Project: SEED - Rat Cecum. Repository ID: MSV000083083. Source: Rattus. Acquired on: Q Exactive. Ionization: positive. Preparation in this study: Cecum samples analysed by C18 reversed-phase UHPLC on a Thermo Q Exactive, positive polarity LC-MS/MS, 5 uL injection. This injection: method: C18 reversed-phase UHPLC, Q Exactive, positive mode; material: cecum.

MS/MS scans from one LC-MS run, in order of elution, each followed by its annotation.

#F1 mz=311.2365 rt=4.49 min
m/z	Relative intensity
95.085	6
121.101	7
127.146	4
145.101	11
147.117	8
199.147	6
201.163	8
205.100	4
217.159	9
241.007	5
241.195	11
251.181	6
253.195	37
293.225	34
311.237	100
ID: Ion formula C22H31O+; adduct and structure open.
Chance of each structure for C22H32O2 [M+H-H2O]+: CC(C=O)C1CCC2C3=CC=C4CC(O)CCC4(C)C3CCC21C (30%); CC#CC1(O)CCC2C3CCC4CC(=O)CCC4(C)C3CCC21C (3%); none of these (67%)
Peaks: 95.085 C7H11+; 121.101 C9H13+; 145.101 C11H13+; 147.117 C11H15+; 201.163 C15H21+; 217.159 C15H21O+ (loss of C7H10); 241.195 C18H25+ (loss of C4H6O); 253.195 C19H25+ (loss of C3H6O); 293.225 C22H29+ (loss of H2O); 311.237 C22H31O+ precursor

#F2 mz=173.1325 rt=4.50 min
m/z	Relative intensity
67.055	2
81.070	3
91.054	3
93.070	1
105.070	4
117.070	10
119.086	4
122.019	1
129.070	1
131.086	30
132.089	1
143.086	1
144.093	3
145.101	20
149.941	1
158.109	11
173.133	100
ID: Ion formula C13H17+; adduct and structure open.
Peaks: 67.055 C5H7+; 81.070 C6H9+ (loss of C7H8); 91.054 C7H7+ (loss of C6H10); 93.070 C7H9+ (loss of C6H8); 105.070 C8H9+ (loss of C5H8); 117.070 C9H9+ (loss of C4H8); 119.086 C9H11+ (loss of C4H6); 131.086 C10H11+ (loss of C3H6); 143.086 C11H11+ (loss of C2H6); 145.101 C11H13+ (loss of C2H4); 158.109 C12H14+•; 173.133 C13H17+ precursor

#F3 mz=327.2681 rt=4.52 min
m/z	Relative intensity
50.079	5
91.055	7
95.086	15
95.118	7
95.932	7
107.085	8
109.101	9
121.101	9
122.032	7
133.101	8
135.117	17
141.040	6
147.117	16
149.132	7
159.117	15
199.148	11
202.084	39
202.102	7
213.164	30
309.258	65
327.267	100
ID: Ion formula C23H35O+; adduct and structure open.
Chance of each structure: CC1=C(C)C12CCC1C3CC=C4CC(O)CCC4(C)C3CCC12C as [M+H]+ (5%); Becocalcidiol, C=C1C(O)CC(=CC=C2CCCC3(C)C2CCC3C(C)CC)CC1O as [M+H-H2O]+ (5%); C=C(C)C1=C(C)CC2C3CC=C4CC(O)CCC4(C)C3CCC12C as [M+H]+ (4%); CC=C(C)C1=CCC2C3CC=C4CC(O)CCC4(C)C3CCC12C as [M+H]+ (3%); none of these (83%)
Peaks: 91.055 C7H7+; 95.086 C7H11+; 107.085 C8H11+; 109.101 C8H13+; 121.101 C9H13+; 133.101 C10H13+; 135.117 C10H15+; 147.117 C11H15+; 149.132 C11H17+; 159.117 C12H15+; 199.148 C15H19+; 213.164 C16H21+; 309.258 C23H33+ (loss of H2O); 327.267 C23H35O+ precursor

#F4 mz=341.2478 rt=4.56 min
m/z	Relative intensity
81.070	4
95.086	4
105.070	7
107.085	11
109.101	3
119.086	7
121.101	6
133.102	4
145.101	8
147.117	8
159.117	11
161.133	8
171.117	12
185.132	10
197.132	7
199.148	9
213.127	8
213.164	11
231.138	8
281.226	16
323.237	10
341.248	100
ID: Likely formula C23H36O4 ([M+H-2H2O]+, ion C23H33O2+).
Chance of each structure for C23H36O4 [M+H-2H2O]+: CC(CC(=O)O)C1CCC2C3C=CC4CC(O)CCC4(C)C3CC(O)C12C (8%); CC(CC(=O)O)C1C=CC2C3C(O)CC4CC(O)CCC4(C)C3CCC12C (in silico) (3%); none of these (89%)
Peaks: 81.070 C6H9+; 95.086 C7H11+; 105.070 C8H9+; 107.085 C8H11+; 109.101 C8H13+; 119.086 C9H11+; 121.101 C9H13+; 133.102 C10H13+; 145.101 C11H13+; 147.117 C11H15+; 159.117 C12H15+; 161.133 C12H17+; 171.117 C13H15+; 185.132 C14H17+; 197.132 C15H17+; 199.148 C15H19+; 213.127 C15H17O+; 213.164 C16H21+; 231.138 C15H19O2+; 281.226 C21H29+ (loss of C2H4O2); 323.237 C23H31O+ (loss of H2O); 341.248 C23H33O2+ precursor

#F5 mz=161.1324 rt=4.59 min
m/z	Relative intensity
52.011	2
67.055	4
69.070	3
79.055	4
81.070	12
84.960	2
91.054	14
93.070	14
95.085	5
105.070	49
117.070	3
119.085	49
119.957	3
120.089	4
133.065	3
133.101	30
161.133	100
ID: Ion formula C12H17+; adduct and structure open. Possibly formed in the source.
Peaks: 67.055 C5H7+ (loss of C7H10); 69.070 C5H9+ (loss of C7H8); 79.055 C6H7+ (loss of C6H10); 81.070 C6H9+ (loss of C6H8); 91.054 C7H7+ (loss of C5H10); 93.070 C7H9+ (loss of C5H8); 95.085 C7H11+ (loss of C5H6); 105.070 C8H9+ (loss of C4H8); 117.070 C9H9+ (loss of C3H8); 119.085 C9H11+ (loss of C3H6); 133.101 C10H13+ (loss of C2H4); 161.133 C12H17+ precursor

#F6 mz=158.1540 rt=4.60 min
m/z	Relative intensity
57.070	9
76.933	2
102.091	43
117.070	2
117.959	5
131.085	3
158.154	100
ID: Likely formula C9H19NO ([M+H]+, ion C9H20NO+).
Peaks: 57.070 C4H9+; 102.091 C5H12NO+ (loss of C4H8); 158.154 C9H20NO+ precursor

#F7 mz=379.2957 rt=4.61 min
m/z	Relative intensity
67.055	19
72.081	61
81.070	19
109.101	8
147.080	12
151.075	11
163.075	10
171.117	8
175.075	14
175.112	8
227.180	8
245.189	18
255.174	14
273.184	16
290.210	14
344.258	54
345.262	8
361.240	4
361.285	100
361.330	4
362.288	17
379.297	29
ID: Likely formula C22H38N2O3 ([M+H]+, ion C22H39N2O3+).
Peaks: 67.055 C5H7+; 72.081 C4H10N+; 81.070 C6H9+; 109.101 C8H13+; 147.080 C10H11O+; 151.075 C9H11O2+; 163.075 C10H11O2+; 171.117 C13H15+; 175.075 C11H11O2+; 175.112 C12H15O+; 245.189 C17H25O+; 344.258 C22H34NO2+ (loss of H2O + NH3); 361.285 C22H37N2O2+ (loss of H2O); 379.297 C22H39N2O3+ precursor

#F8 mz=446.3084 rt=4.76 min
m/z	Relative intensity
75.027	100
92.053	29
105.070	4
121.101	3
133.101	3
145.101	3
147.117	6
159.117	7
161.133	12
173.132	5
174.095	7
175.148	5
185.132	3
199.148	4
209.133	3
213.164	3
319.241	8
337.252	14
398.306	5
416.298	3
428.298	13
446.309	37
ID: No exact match. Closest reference: Met-bMCA, CSCCC(NC(=O)CCC(C)C1CCC2C3C(O)C(O)C4CC(O)CCC4(C)C3CCC12C)C(=O)O ([M+H-2H2O]+ 504.3142), shifted by -58.0055 (-C2H2O2). That gives C27H44NO2S+. The link is tentative.
Peaks: 75.027 C3H7S+; 92.053 C3H10NS+; 105.070 C8H9+; 121.101 C9H13+; 133.101 C10H13+; 145.101 C11H13+; 147.117 C11H15+; 159.117 C12H15+; 161.133 C12H17+; 173.132 C13H17+; 174.095 C8H16NOS+; 175.148 C13H19+; 185.132 C14H17+; 199.148 C15H19+; 209.133 C16H17+; 213.164 C16H21+; 319.241 C24H31+; 337.252 C24H33O+; 398.306 C26H40NO2+ (loss of CH4S); 428.298 C27H42NOS+ (loss of H2O); 446.309 C27H44NO2S+ precursor
